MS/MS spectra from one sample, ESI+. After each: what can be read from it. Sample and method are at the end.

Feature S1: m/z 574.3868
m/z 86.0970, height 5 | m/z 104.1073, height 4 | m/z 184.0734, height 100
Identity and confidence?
[M+H]+ of LPC 22:3, C30H56NO7P (rule-based lipid annotation). tR 29.6 min.
Peak assignments: 86.0970 = C5H12N+; 104.1073 = C5H14NO+; 184.0734 = C5H15NO4P+

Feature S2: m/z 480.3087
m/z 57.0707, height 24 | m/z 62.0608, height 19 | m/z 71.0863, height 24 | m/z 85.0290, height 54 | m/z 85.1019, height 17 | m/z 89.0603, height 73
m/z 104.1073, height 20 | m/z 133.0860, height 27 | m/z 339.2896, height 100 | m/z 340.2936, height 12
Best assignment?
lysophosphatidylethanolamine; LPE 18:1; C23H46NO7P; [M+H]+. tR 30.2 min.
Peak assignments: 57.0707 = C4H9+; 62.0608 = C2H8NO+; 71.0863 = C5H11+; 85.0290 = C4H5O2+; 85.1019 = C6H13+; 89.0603 = C4H9O2+; 133.0860 = C6H13O3+; 339.2896 = C21H39O3+ (loss of C2H8NO4P)

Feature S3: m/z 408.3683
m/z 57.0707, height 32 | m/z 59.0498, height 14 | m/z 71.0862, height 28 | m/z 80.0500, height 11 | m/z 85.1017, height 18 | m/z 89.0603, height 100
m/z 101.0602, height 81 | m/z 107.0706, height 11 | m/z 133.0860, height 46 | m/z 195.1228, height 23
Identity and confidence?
C22H50NO5+; most likely C22H46O5 as [M+NH4]+. No structure assigned. Class: Organooxygen compounds. Estimated probability 0.91. tR 29.8 min.
Ranked candidates for C22H46O5 [M+NH4]+: 0.45 2-[2-[2-(2-tetradecoxyethoxy)ethoxy]ethoxy]ethanol, CCCCCCCCCCCCCCOCCOCCOCCOCCO; 0.55 not listed
Peak assignments: 57.0707 = C4H9+; 59.0498 = C3H7O+; 71.0862 = C5H11+; 85.1017 = C6H13+; 101.0602 = C5H9O2+; 107.0706 = C4H11O3+; 195.1228 = C8H19O5+

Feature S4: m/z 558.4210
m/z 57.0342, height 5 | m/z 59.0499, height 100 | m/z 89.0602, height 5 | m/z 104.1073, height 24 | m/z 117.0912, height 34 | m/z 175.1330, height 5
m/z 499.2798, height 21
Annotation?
The ion is C27H60NO10+. Class: Organooxygen compounds. Estimated probability 0.96. tR 29.6 min.
Peak assignments: 57.0342 = C3H5O+; 59.0499 = C3H7O+; 89.0602 = C4H9O2+; 117.0912 = C6H13O2+; 175.1330 = C9H19O3+

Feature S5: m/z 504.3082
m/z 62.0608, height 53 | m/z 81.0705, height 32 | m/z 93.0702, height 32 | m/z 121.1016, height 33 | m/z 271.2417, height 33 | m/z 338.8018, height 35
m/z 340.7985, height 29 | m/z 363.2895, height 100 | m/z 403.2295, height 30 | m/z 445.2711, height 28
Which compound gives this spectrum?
Level 3: LPE 20:3 | C25H46NO7P | [M+H]+. tR 29.9 min.
Peak assignments: 62.0608 = C2H8NO+; 81.0705 = C6H9+; 93.0702 = C7H9+; 121.1016 = C9H13+; 363.2895 = C23H39O3+ (loss of C2H8NO4P); 403.2295 = C23H34NO3P+•

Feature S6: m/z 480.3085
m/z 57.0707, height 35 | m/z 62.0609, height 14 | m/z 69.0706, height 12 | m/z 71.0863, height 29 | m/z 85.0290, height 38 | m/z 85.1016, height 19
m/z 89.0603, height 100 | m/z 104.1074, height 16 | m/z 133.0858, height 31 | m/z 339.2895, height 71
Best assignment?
Level 3: LPE 18:1 | C23H46NO7P | [M+H]+. tR 29.9 min.
Peak assignments: 57.0707 = C4H9+; 62.0609 = C2H8NO+; 69.0706 = C5H9+; 71.0863 = C5H11+; 85.0290 = C4H5O2+; 85.1016 = C6H13+; 89.0603 = C4H9O2+; 133.0858 = C6H13O3+; 339.2895 = C21H39O3+ (loss of C2H8NO4P)

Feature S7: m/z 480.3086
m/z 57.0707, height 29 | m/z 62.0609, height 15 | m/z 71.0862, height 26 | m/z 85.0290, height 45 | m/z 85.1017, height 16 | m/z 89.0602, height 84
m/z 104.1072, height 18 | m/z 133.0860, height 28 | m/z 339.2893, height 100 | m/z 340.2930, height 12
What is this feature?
lysophosphatidylethanolamine; LPE 18:1; C23H46NO7P; [M+H]+. tR 29.8 min.
Peak assignments: 57.0707 = C4H9+; 62.0609 = C2H8NO+; 71.0862 = C5H11+; 85.0290 = C4H5O2+; 85.1017 = C6H13+; 89.0602 = C4H9O2+; 133.0860 = C6H13O3+

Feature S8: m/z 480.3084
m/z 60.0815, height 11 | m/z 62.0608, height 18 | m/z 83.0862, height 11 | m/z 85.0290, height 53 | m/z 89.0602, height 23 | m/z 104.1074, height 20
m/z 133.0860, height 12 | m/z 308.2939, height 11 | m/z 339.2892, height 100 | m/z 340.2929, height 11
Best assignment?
Lipid: LPE 18:1 (C23H46NO7P, [M+H]+). tR 29.7 min.
Peak assignments: 62.0608 = C2H8NO+; 83.0862 = C6H11+; 85.0290 = C4H5O2+; 89.0602 = C4H9O2+; 133.0860 = C6H13O3+

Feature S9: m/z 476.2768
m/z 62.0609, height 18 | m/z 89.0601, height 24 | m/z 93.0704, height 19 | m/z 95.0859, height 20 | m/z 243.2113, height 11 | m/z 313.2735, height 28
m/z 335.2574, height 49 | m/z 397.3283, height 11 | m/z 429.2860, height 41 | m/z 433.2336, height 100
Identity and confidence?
LPE 18:3, C23H42NO7P, [M+H]+; lysophosphatidylethanolamine by its class-specific fragments. tR 29.6 min.
Peak assignments: 62.0609 = C2H8NO+; 89.0601 = C4H9O2+; 93.0704 = C7H9+; 95.0859 = C7H11+; 243.2113 = C18H27+

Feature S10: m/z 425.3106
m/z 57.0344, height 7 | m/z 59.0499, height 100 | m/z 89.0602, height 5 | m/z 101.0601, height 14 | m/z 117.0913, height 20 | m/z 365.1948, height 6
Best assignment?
C21H44O8, seen as [M+H]+. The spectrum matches PPG (7), CC(O)COC(C)COC(C)COC(C)COC(C)COC(C)COC(C)CO (MSI level 2). Compound class: Organic oxygen compounds > Organooxygen compounds. tR 29.7 min.
Peak assignments: 57.0344 = C3H5O+; 59.0499 = C3H7O+; 89.0602 = C4H9O2+; 117.0913 = C6H13O2+

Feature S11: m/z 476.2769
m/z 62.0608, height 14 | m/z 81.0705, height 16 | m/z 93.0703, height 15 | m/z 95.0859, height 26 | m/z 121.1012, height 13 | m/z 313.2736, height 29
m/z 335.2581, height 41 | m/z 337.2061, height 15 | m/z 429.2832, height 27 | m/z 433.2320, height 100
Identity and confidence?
Lipid: LPE 18:3 (C23H42NO7P, [M+H]+). tR 30.2 min.
Peak assignments: 62.0608 = C2H8NO+; 81.0705 = C6H9+; 93.0703 = C7H9+; 95.0859 = C7H11+; 121.1012 = C9H13+

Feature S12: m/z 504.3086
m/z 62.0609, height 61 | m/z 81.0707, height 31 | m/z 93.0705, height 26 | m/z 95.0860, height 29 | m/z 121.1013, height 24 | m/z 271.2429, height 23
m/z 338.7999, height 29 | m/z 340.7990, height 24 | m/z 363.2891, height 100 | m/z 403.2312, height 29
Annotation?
LPE 20:3, C25H46NO7P, [M+H]+; lysophosphatidylethanolamine by its class-specific fragments. tR 29.6 min.
Peak assignments: 62.0609 = C2H8NO+; 81.0707 = C6H9+; 93.0705 = C7H9+; 95.0860 = C7H11+; 121.1013 = C9H13+; 271.2429 = C20H31+

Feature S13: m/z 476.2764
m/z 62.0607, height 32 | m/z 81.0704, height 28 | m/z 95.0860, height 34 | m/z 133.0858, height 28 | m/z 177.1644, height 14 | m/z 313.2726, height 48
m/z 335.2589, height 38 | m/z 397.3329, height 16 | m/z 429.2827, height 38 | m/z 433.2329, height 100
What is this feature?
Level 3: LPE 18:3 | C23H42NO7P | [M+H]+. tR 29.7 min.
Peak assignments: 62.0607 = C2H8NO+; 81.0704 = C6H9+; 95.0860 = C7H11+; 133.0858 = C6H13O3+; 177.1644 = C13H21+; 335.2589 = C21H35O3+ (loss of C2H8NO4P)

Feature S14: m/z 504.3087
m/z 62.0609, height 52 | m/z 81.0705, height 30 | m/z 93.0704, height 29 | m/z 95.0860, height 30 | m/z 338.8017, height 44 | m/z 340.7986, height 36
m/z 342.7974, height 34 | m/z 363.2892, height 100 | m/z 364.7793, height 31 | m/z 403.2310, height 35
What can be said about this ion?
Level 3: LPE 20:3 | C25H46NO7P | [M+H]+. tR 30.1 min.
Peak assignments: 62.0609 = C2H8NO+; 81.0705 = C6H9+; 93.0704 = C7H9+; 95.0860 = C7H11+

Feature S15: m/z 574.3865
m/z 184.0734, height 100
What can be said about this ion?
Level 3: LPC 22:3 | C30H56NO7P | [M+H]+. tR 29.7 min.
Peak assignments: 184.0734 = C5H15NO4P+

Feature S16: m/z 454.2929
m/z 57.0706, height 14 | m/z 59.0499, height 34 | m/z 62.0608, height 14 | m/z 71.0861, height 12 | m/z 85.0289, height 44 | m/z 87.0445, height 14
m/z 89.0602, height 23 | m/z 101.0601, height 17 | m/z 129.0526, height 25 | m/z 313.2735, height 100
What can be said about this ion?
Level 3: LPE 16:0 | C21H44NO7P | [M+H]+. tR 30.2 min.
Peak assignments: 57.0706 = C4H9+; 59.0499 = C3H7O+; 62.0608 = C2H8NO+; 71.0861 = C5H11+; 85.0289 = C4H5O2+; 87.0445 = C4H7O2+; 89.0602 = C4H9O2+; 101.0601 = C5H9O2+

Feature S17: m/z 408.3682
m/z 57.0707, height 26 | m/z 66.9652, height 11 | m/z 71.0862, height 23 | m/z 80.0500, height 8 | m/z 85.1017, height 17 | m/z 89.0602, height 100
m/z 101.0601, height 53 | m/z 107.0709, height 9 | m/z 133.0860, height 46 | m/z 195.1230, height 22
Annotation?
C22H50NO5+; most likely C22H46O5 as [M+NH4]+. No structure assigned. Class: Organooxygen compounds. Estimated probability 0.91. tR 29.7 min.
Ranked candidates for C22H46O5 [M+NH4]+: 0.45 2-[2-[2-(2-tetradecoxyethoxy)ethoxy]ethoxy]ethanol, CCCCCCCCCCCCCCOCCOCCOCCOCCO; 0.55 not listed
Peak assignments: 57.0707 = C4H9+; 71.0862 = C5H11+; 85.1017 = C6H13+; 101.0601 = C5H9O2+; 107.0709 = C4H11O3+; 195.1230 = C8H19O5+

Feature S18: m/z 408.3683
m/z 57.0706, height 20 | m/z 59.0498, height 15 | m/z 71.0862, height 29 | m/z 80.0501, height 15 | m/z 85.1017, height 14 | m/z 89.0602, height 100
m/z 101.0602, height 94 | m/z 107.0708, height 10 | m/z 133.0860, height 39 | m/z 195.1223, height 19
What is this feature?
C22H50NO5+; most likely C22H46O5 as [M+NH4]+. No structure assigned. Class: Organooxygen compounds. Estimated probability 0.90. tR 29.9 min.
Ranked candidates for C22H46O5 [M+NH4]+: 0.45 2-[2-[2-(2-tetradecoxyethoxy)ethoxy]ethoxy]ethanol, CCCCCCCCCCCCCCOCCOCCOCCOCCO; 0.55 not listed
Peak assignments: 57.0706 = C4H9+; 59.0498 = C3H7O+; 71.0862 = C5H11+; 85.1017 = C6H13+; 101.0602 = C5H9O2+; 107.0708 = C4H11O3+

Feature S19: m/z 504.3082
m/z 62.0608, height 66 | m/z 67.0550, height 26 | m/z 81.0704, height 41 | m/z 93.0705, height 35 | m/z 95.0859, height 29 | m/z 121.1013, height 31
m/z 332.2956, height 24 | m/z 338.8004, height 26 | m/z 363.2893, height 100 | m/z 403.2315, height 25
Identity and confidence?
Lipid: LPE 20:3 (C25H46NO7P, [M+H]+). tR 30.0 min.
Peak assignments: 62.0608 = C2H8NO+; 67.0550 = C5H7+; 81.0704 = C6H9+; 93.0705 = C7H9+; 95.0859 = C7H11+; 121.1013 = C9H13+; 332.2956 = C22H38NO+ (loss of C3H9O6P)

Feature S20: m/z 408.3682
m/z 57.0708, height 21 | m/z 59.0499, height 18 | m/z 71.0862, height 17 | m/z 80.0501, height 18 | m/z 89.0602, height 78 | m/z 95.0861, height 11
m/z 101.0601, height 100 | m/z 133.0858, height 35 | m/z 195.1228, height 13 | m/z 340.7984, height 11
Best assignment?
C22H50NO5+; most likely C22H46O5 as [M+NH4]+. No structure assigned. Class: Organooxygen compounds. Estimated probability 0.90. tR 30.2 min.
Ranked candidates for C22H46O5 [M+NH4]+: 0.45 2-[2-[2-(2-tetradecoxyethoxy)ethoxy]ethoxy]ethanol, CCCCCCCCCCCCCCOCCOCCOCCOCCO; 0.55 not listed
Peak assignments: 57.0708 = C4H9+; 59.0499 = C3H7O+; 71.0862 = C5H11+; 95.0861 = C7H11+; 101.0601 = C5H9O2+; 195.1228 = C8H19O5+

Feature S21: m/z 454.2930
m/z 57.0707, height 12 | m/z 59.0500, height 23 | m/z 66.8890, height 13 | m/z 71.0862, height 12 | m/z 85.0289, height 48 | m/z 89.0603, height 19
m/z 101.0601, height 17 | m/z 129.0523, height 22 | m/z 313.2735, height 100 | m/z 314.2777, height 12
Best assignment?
[M+H]+ of LPE 16:0, C21H44NO7P (rule-based lipid annotation). tR 30.1 min.
Peak assignments: 57.0707 = C4H9+; 59.0500 = C3H7O+; 71.0862 = C5H11+; 85.0289 = C4H5O2+; 89.0603 = C4H9O2+; 101.0601 = C5H9O2+

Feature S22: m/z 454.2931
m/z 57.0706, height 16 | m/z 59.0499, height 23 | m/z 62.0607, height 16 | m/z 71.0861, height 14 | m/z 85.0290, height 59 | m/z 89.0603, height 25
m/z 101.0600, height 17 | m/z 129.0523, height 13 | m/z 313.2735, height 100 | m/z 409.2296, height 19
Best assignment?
Fragments are those of a lysophosphatidylethanolamine. Mass fits LPE 16:0, C21H44NO7P, as [M+H]+. tR 29.6 min.
Peak assignments: 57.0706 = C4H9+; 59.0499 = C3H7O+; 62.0607 = C2H8NO+; 71.0861 = C5H11+; 85.0290 = C4H5O2+; 89.0603 = C4H9O2+; 101.0600 = C5H9O2+

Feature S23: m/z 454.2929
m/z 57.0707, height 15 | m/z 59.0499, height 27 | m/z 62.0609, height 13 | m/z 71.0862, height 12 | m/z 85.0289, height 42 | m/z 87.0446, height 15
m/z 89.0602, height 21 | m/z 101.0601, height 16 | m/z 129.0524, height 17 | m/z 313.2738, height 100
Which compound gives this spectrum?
Level 3: LPE 16:0 | C21H44NO7P | [M+H]+. tR 30.0 min.
Peak assignments: 57.0707 = C4H9+; 59.0499 = C3H7O+; 62.0609 = C2H8NO+; 71.0862 = C5H11+; 85.0289 = C4H5O2+; 87.0446 = C4H7O2+; 89.0602 = C4H9O2+; 101.0601 = C5H9O2+; 313.2738 = C19H37O3+ (loss of C2H8NO4P)

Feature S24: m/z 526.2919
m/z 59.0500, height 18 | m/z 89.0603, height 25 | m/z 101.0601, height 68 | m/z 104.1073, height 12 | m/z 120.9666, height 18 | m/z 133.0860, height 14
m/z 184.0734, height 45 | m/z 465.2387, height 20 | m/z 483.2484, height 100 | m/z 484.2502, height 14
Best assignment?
The ion is C25H46NNaO7P+. Class: Glycerophospholipids. Estimated probability 0.95. tR 29.8 min.
Peak assignments: 59.0500 = C3H7O+; 101.0601 = C5H9O2+; 104.1073 = C5H14NO+; 465.2387 = C23H39NaO6P+ (loss of C2H7NO); 483.2484 = C23H41NaO7P+ (loss of C2H5N)

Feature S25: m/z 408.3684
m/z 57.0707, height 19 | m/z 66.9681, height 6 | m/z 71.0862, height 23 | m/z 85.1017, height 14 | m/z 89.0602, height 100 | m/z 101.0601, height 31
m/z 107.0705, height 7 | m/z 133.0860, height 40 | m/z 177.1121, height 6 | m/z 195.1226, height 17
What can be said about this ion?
C22H50NO5+; most likely C22H46O5 as [M+NH4]+. No structure assigned. Class: Organooxygen compounds. Estimated probability 0.91. tR 29.6 min.
Ranked candidates for C22H46O5 [M+NH4]+: 0.45 2-[2-[2-(2-tetradecoxyethoxy)ethoxy]ethoxy]ethanol, CCCCCCCCCCCCCCOCCOCCOCCOCCO; 0.55 not listed
Peak assignments: 57.0707 = C4H9+; 71.0862 = C5H11+; 85.1017 = C6H13+; 101.0601 = C5H9O2+; 107.0705 = C4H11O3+; 195.1226 = C8H19O5+

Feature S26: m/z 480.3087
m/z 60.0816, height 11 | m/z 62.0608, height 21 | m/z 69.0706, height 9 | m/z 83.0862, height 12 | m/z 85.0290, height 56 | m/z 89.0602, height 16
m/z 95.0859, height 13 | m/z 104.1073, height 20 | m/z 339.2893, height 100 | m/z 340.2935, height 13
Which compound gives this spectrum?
[M+H]+ of LPE 18:1, C23H46NO7P (rule-based lipid annotation). tR 29.6 min.
Peak assignments: 62.0608 = C2H8NO+; 69.0706 = C5H9+; 83.0862 = C6H11+; 85.0290 = C4H5O2+; 89.0602 = C4H9O2+; 95.0859 = C7H11+

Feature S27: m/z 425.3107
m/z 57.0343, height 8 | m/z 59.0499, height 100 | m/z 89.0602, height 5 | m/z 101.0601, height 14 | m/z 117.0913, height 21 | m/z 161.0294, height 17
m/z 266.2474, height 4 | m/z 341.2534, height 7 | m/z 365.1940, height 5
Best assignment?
[M+H]+ of C21H44O8: PPG (7), CC(O)COC(C)COC(C)COC(C)COC(C)COC(C)COC(C)CO, or an isomer much like it. Class: Organooxygen compounds. Estimated probability 0.91. tR 30.0 min.
Ranked candidates for C21H44O8 [M+H]+: 0.27 PPG (7), CC(O)COC(C)COC(C)COC(C)COC(C)COC(C)COC(C)CO; 0.06 CC(O)COCC(C)OCC(C)OCC(C)OCC(C)OCC(C)OCC(C)O; 0.67 not listed
Peak assignments: 57.0343 = C3H5O+; 59.0499 = C3H7O+; 89.0602 = C4H9O2+; 101.0601 = C5H9O2+; 117.0913 = C6H13O2+

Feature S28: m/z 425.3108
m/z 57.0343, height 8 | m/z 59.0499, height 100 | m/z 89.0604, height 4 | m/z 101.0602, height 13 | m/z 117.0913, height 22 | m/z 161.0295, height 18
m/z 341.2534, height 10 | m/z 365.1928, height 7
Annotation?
[M+H]+ of C21H44O8: PPG (7), CC(O)COC(C)COC(C)COC(C)COC(C)COC(C)COC(C)CO, or an isomer much like it. Class: Organooxygen compounds. Estimated probability 0.91. tR 30.1 min.
Ranked candidates for C21H44O8 [M+H]+: 0.27 PPG (7), CC(O)COC(C)COC(C)COC(C)COC(C)COC(C)COC(C)CO; 0.06 CC(O)COCC(C)OCC(C)OCC(C)OCC(C)OCC(C)OCC(C)O; 0.67 not listed
Peak assignments: 57.0343 = C3H5O+; 59.0499 = C3H7O+; 89.0604 = C4H9O2+; 101.0602 = C5H9O2+; 117.0913 = C6H13O2+

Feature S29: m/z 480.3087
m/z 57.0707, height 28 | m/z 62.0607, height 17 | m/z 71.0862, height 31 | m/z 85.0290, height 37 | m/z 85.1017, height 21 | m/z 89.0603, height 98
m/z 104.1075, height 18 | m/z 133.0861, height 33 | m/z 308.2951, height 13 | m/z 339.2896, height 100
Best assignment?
[M+H]+ of LPE 18:1, C23H46NO7P (rule-based lipid annotation). tR 30.1 min.
Peak assignments: 57.0707 = C4H9+; 62.0607 = C2H8NO+; 71.0862 = C5H11+; 85.0290 = C4H5O2+; 85.1017 = C6H13+; 89.0603 = C4H9O2+; 133.0861 = C6H13O3+; 308.2951 = C20H38NO+ (loss of C3H9O6P); 339.2896 = C21H39O3+ (loss of C2H8NO4P)

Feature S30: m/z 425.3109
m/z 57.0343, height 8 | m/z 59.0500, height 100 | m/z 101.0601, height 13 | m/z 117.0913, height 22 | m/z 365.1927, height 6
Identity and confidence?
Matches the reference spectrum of PPG (7). Formula C21H44O8, ion [M+H]+, structure OC(C)COC(C)COC(C)COC(C)COC(C)COC(C)COC(C)CO. Class: Organic oxygen compounds > Organooxygen compounds. tR 29.6 min.
Peak assignments: 57.0343 = C3H5O+; 59.0500 = C3H7O+; 117.0913 = C6H13O2+

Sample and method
Source: Bathymodiolus gladius
MS platform: Q Exactive
Preparation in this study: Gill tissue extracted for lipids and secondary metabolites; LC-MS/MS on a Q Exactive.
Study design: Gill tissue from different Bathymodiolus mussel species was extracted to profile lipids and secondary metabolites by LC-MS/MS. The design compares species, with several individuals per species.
Material: gill tissue
Data set: Bathymodiolus comp
Accession: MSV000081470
